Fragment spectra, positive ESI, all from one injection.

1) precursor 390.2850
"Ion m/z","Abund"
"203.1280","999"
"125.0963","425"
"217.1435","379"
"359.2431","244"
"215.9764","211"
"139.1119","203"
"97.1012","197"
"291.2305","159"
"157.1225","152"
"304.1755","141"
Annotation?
Likely formula C20H36O6 ([M+NH4]+, ion C20H40NO6+). Class: Fatty Acyls. (p = 0.95). It comes off at 1379 s.
Fragment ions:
97.1012 C7H13+
125.0963 C8H13O+
139.1119 C9H15O+
157.1225 C9H17O2+
203.1280 C10H19O4+
217.1435 C11H21O4+
304.1755 C14H26NO6+ loss of C6H14
359.2431 C19H35O6+ loss of CH5N

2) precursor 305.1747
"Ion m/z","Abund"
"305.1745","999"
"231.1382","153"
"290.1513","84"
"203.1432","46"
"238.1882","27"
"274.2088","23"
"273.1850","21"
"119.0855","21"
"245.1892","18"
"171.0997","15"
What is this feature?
Composition C18H25O4+; not identified further. (p = 0.99). It comes off at 1391 s.
Fragment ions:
119.0855 C9H11+
203.1432 C14H19O+
231.1382 C15H19O2+ loss of C3H6O2
290.1513 C17H22O4+•
305.1745 precursor

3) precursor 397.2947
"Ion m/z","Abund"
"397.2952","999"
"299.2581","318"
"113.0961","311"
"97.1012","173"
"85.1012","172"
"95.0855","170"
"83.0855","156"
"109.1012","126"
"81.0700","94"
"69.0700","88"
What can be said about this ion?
Composition C23H41O5+; not identified further. (p = 0.96). It comes off at 1402 s.
Fragment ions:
69.0700 C5H9+
81.0700 C6H9+
83.0855 C6H11+
85.1012 C6H13+
95.0855 C7H11+
97.1012 C7H13+
109.1012 C8H13+
113.0961 C7H13O+
299.2581 C18H35O3+ loss of C5H6O2
397.2952 precursor

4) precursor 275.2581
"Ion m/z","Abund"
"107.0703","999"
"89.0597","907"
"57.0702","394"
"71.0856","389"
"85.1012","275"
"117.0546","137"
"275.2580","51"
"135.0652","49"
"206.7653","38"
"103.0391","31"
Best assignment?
Composition C16H35O3+; not identified further. Class: Organooxygen compounds. (p = 1.00). It comes off at 1403 s.
Fragment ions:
57.0702 C4H9+
71.0856 C5H11+
85.1012 C6H13+
107.0703 C4H11O3+
275.2580 precursor

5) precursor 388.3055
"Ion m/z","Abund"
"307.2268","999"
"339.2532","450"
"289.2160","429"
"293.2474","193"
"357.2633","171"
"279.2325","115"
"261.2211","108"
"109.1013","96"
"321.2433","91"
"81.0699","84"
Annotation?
Likely formula C21H38O5 ([M+NH4]+, ion C21H42NO5+). Class: Fatty Acyls. (p = 0.97). It comes off at 1405 s.
Fragment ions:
81.0699 C6H9+
109.1013 C8H13+
261.2211 C18H29O+
279.2325 C18H31O2+
289.2160 C19H29O2+ loss of C2H13NO3
293.2474 C19H33O2+ loss of C2H9NO3
307.2268 C19H31O3+ loss of C2H11NO2
321.2433 C20H33O3+ loss of CH9NO2
339.2532 C20H35O4+ loss of CH7NO
357.2633 C20H37O5+ loss of CH5N
Possible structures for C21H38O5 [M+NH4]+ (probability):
0.17 dimethyl 10-oxononadecanedioate, COC(=O)CCCCCCCCC(=O)CCCCCCCCC(=O)OC
0.07 dimethyl 2-(7-oxooctyl)undecanedioate, COC(=O)CCCCCCCCC(CCCCCCC(C)=O)C(=O)OC
0.05 dimethyl 2,2,14,14-tetramethyl-8-oxopentadecanedioate, COC(=O)C(C)(C)CCCCCC(=O)CCCCCC(C)(C)C(=O)OC
0.71 something else

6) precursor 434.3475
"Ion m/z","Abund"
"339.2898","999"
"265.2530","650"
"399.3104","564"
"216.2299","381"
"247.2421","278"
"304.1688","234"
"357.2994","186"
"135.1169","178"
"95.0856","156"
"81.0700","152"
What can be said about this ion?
Likely formula C23H44O6 ([M+NH4]+, ion C23H48NO6+). (p = 0.93). It comes off at 1405 s.
Fragment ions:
81.0700 C6H9+
95.0856 C7H11+
135.1169 C10H15+
339.2898 C21H39O3+ loss of C2H9NO3
357.2994 C21H41O4+ loss of C2H7NO2
399.3104 C23H43O5+ loss of H2O + NH3

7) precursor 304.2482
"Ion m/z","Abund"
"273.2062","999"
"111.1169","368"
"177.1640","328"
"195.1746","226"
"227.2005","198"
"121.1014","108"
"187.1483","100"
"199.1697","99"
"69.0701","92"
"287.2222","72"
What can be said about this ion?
Likely formula C16H30O4 ([M+NH4]+, ion C16H34NO4+). (p = 0.96). It comes off at 1408 s.
Fragment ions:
69.0701 C5H9+
111.1169 C8H15+
121.1014 C9H13+
177.1640 C13H21+
187.1483 C14H19+
195.1746 C13H23O+
199.1697 C12H23O2+
227.2005 C14H27O2+ loss of C2H7NO2
273.2062 C15H29O4+ loss of CH5N
287.2222 C16H31O4+ loss of NH3

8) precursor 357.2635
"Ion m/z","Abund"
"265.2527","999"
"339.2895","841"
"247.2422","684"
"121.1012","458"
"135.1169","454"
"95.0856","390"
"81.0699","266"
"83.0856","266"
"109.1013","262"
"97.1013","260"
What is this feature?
Likely formula C20H36O5 ([M+H]+, ion C20H37O5+). (p = 0.92). It comes off at 1418 s.
Fragment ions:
81.0699 C6H9+
83.0856 C6H11+
95.0856 C7H11+
97.1013 C7H13+
109.1013 C8H13+
121.1012 C9H13+
135.1169 C10H15+
247.2422 C18H31+
265.2527 C18H33O+ loss of C2H4O4

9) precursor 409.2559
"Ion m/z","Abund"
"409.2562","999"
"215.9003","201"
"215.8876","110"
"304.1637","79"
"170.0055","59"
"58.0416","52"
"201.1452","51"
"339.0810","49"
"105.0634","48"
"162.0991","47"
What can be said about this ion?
Unassigned. It comes off at 1423 s.

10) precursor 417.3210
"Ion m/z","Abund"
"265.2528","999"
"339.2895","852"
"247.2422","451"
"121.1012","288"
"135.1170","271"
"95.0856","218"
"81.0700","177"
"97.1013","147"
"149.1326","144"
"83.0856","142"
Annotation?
Likely formula C23H44O6 ([M+H]+, ion C23H45O6+). (p = 0.99). It comes off at 1424 s.
Fragment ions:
81.0700 C6H9+
83.0856 C6H11+
95.0856 C7H11+
97.1013 C7H13+
121.1012 C9H13+
135.1170 C10H15+
149.1326 C11H17+
265.2528 C18H33O+
339.2895 C21H39O3+ loss of C2H6O3

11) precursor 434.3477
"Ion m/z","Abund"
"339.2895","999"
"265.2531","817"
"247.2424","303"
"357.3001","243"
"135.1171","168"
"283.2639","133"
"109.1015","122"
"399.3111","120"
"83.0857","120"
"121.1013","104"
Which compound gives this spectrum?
Likely formula C23H44O6 ([M+NH4]+, ion C23H48NO6+). (p = 0.97). It comes off at 1427 s.
Fragment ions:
83.0857 C6H11+
109.1015 C8H13+
121.1013 C9H13+
135.1171 C10H15+
283.2639 C18H35O2+
339.2895 C21H39O3+ loss of C2H9NO3
357.3001 C21H41O4+ loss of C2H7NO2
399.3111 C23H43O5+ loss of H2O + NH3

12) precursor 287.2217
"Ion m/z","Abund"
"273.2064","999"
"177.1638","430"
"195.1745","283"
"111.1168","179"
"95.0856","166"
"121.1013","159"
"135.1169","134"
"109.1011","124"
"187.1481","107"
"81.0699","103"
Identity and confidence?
Likely formula C16H30O4 ([M+H]+, ion C16H31O4+). Class: Fatty Acyls. (p = 0.96). It comes off at 1427 s.
Fragment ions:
81.0699 C6H9+
95.0856 C7H11+
109.1011 C8H13+
111.1168 C8H15+
121.1013 C9H13+
135.1169 C10H15+
177.1638 C13H21+
187.1481 C14H19+
195.1745 C13H23O+ loss of C3H8O3
273.2064 C15H29O4+ loss of CH2

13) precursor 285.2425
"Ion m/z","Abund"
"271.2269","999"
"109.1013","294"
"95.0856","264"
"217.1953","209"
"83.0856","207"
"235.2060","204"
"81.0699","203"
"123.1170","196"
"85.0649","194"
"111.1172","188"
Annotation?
Likely formula C17H32O3 ([M+H]+, ion C17H33O3+). (p = 0.91). It comes off at 1427 s.
Fragment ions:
81.0699 C6H9+
83.0856 C6H11+
85.0649 C5H9O+
95.0856 C7H11+
109.1013 C8H13+
111.1172 C8H15+
123.1170 C9H15+
217.1953 C16H25+ loss of CH8O3
235.2060 C16H27O+ loss of CH6O2
271.2269 C16H31O3+ loss of CH2
Possible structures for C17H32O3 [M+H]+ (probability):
0.10 methyl 12-oxohexadecanoate, CCCCC(=O)CCCCCCCCCCC(=O)OC
0.03 methyl 11-oxohexadecanoate, CCCCCC(=O)CCCCCCCCCC(=O)OC
0.87 something else

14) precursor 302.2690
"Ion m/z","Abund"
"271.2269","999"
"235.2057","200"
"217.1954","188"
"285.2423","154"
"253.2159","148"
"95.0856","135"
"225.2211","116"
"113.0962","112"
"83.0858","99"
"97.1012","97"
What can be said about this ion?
Composition C17H36NO3+; not identified further. (p = 0.99). It comes off at 1435 s.
Fragment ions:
83.0858 C6H11+
95.0856 C7H11+
97.1012 C7H13+
113.0962 C7H13O+
217.1954 C16H25+ loss of CH11NO3
225.2211 C15H29O+ loss of C2H7NO2
235.2057 C16H27O+ loss of CH9NO2
253.2159 C16H29O2+ loss of CH7NO
271.2269 C16H31O3+ loss of CH5N
285.2423 C17H33O3+ loss of NH3

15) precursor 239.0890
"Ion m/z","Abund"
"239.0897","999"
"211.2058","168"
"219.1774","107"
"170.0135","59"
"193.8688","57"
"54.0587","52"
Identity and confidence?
Unassigned. It comes off at 1438 s.

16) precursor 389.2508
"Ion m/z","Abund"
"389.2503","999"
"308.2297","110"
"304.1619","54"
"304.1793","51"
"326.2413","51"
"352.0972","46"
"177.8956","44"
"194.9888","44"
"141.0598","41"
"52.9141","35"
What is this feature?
No confident match or formula. It comes off at 1441 s.

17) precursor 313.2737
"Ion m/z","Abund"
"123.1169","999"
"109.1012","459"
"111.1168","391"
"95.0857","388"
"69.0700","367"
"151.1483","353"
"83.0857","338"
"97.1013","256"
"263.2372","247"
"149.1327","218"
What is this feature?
Likely formula C19H36O3 ([M+H]+, ion C19H37O3+). (p = 0.85). It comes off at 1446 s.
Fragment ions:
69.0700 C5H9+
83.0857 C6H11+
95.0857 C7H11+
97.1013 C7H13+
109.1012 C8H13+
111.1168 C8H15+
123.1169 C9H15+
149.1327 C11H17+
151.1483 C11H19+
263.2372 C18H31O+ loss of CH6O2

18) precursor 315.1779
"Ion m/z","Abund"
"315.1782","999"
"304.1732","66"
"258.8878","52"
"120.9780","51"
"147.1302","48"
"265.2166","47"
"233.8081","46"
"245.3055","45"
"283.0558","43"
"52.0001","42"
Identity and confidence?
Not annotated. It comes off at 1470 s.

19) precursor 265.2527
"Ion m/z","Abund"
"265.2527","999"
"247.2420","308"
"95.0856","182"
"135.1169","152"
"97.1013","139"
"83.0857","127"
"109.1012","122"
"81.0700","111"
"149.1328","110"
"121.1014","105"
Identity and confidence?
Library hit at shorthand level: FA 18:1 | C18H34O2 | [M+H-H2O]+. Compound class: fatty acid. It comes off at 1472 s.
Fragment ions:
81.0700 C6H9+
83.0857 C6H11+
95.0856 C7H11+
97.1013 C7H13+
109.1012 C8H13+
121.1014 C9H13+
135.1169 C10H15+
149.1328 C11H17+
247.2420 C18H31+ loss of H2O
265.2527 precursor

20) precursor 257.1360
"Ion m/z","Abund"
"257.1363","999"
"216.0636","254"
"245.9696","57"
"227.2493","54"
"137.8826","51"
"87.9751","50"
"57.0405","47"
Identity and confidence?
Not annotated. It comes off at 1476 s.

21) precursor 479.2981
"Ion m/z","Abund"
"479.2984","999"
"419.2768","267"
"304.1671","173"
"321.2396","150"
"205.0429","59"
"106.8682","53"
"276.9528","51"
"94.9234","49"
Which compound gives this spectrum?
Likely formula C25H44O7 ([M+Na]+, ion C25H44NaO7+). (p = 0.97). It comes off at 1481 s.
Fragment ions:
321.2396 C18H34NaO3+
419.2768 C23H40NaO5+ loss of C2H4O2
479.2984 precursor

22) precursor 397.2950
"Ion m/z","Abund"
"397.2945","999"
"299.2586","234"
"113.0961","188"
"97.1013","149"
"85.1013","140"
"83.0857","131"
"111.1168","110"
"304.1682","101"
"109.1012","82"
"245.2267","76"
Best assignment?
Composition C23H41O5+; not identified further. (p = 0.96). It comes off at 1484 s.
Fragment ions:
83.0857 C6H11+
85.1013 C6H13+
97.1013 C7H13+
109.1012 C8H13+
111.1168 C8H15+
113.0961 C7H13O+
245.2267 C18H29+
299.2586 C18H35O3+ loss of C5H6O2
397.2945 precursor

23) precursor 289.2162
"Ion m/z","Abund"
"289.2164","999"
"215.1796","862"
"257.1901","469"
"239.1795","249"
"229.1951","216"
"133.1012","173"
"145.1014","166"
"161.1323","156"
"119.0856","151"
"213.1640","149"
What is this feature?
Composition C19H29O2+; not identified further. (p = 1.00). It comes off at 1486 s.
Fragment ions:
119.0856 C9H11+
133.1012 C10H13+
145.1014 C11H13+
161.1323 C12H17+
213.1640 C16H21+ loss of C3H8O2
215.1796 C16H23+ loss of C3H6O2
229.1951 C17H25+ loss of C2H4O2
239.1795 C18H23+ loss of CH6O2
257.1901 C18H25O+ loss of CH4O
289.2164 precursor

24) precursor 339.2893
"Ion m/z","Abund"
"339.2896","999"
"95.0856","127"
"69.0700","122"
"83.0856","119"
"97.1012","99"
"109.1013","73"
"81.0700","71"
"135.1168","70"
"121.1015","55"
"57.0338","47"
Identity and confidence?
Likely formula C21H40O4 ([M+H-H2O]+, ion C21H39O3+). Class: Glycerolipids. (p = 0.97). It comes off at 1490 s.
Fragment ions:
57.0338 C3H5O+
69.0700 C5H9+
81.0700 C6H9+
83.0856 C6H11+
95.0856 C7H11+
97.1012 C7H13+
109.1013 C8H13+
121.1015 C9H13+
135.1168 C10H15+
339.2896 precursor

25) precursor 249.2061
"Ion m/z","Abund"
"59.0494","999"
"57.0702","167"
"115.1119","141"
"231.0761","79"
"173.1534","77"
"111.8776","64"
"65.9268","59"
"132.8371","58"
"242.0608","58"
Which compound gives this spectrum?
Likely formula C13H28O4 ([M+H]+, ion C13H29O4+). Class: Organooxygen compounds. (p = 0.97). It comes off at 1490 s.
Fragment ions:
57.0702 C4H9+
59.0494 C3H7O+
115.1119 C7H15O+
173.1534 C10H21O2+ loss of C3H8O2
Possible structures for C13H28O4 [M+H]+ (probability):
0.11 Tri(propylene glycol) butyl ether, CCCCOCC(C)OCC(C)OCC(C)O
0.04 2-[2-(2-butoxypropoxy)propoxy]propan-1-ol, CCCCOC(C)COC(C)COC(C)CO
0.03 3-[3-(3-butoxypropoxy)propoxy]propan-1-ol, CCCCOCCCOCCCOCCCO
0.82 something else

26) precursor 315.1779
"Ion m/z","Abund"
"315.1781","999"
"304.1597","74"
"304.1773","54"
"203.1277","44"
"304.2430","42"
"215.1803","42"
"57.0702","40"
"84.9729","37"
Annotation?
Unassigned. It comes off at 1491 s.

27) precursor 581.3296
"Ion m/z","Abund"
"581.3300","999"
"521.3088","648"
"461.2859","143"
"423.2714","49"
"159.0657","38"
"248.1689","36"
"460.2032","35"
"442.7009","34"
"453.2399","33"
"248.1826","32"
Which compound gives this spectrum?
Likely formula C29H50O10 ([M+Na]+, ion C29H50NaO10+). (p = 0.96). It comes off at 1501 s.
Fragment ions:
159.0657 C7H11O4+
423.2714 C22H40NaO6+
521.3088 C27H46NaO8+ loss of C2H4O2
581.3300 precursor

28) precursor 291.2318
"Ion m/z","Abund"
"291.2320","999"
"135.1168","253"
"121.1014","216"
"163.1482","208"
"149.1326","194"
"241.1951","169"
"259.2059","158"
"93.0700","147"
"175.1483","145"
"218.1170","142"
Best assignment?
Composition C19H31O2+; not identified further. (p = 1.00). It comes off at 1520 s.
Fragment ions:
93.0700 C7H9+
121.1014 C9H13+
135.1168 C10H15+
149.1326 C11H17+
163.1482 C12H19+
175.1483 C13H19+
241.1951 C18H25+ loss of CH6O2
259.2059 C18H27O+ loss of CH4O
291.2320 precursor

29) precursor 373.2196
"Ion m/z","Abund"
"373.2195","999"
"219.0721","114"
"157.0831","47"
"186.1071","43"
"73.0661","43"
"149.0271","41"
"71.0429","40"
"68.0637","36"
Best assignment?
Unknown. It comes off at 1526 s.

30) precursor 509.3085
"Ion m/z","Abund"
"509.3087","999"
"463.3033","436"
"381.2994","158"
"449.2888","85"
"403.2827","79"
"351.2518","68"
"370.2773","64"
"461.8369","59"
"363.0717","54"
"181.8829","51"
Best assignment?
Likely formula C26H46O8 ([M+Na]+, ion C26H46NaO8+). (p = 0.94). It comes off at 1535 s.
Fragment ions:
351.2518 C19H36NaO4+
381.2994 C23H41O4+
403.2827 C23H40NaO4+
449.2888 C24H42NaO6+ loss of C2H4O2
463.3033 C25H44NaO6+ loss of CH2O2
509.3087 precursor

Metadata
Listed for the study as a whole: Synechococcus, environmental samples
Mass spectrometer: Q Exactive HF
Preparation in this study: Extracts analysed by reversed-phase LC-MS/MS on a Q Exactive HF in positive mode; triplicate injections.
Method: positive mode LC-MS/MS, Q Exactive HF
Project: DOM Interlab-LCMS 2021 - Lab24
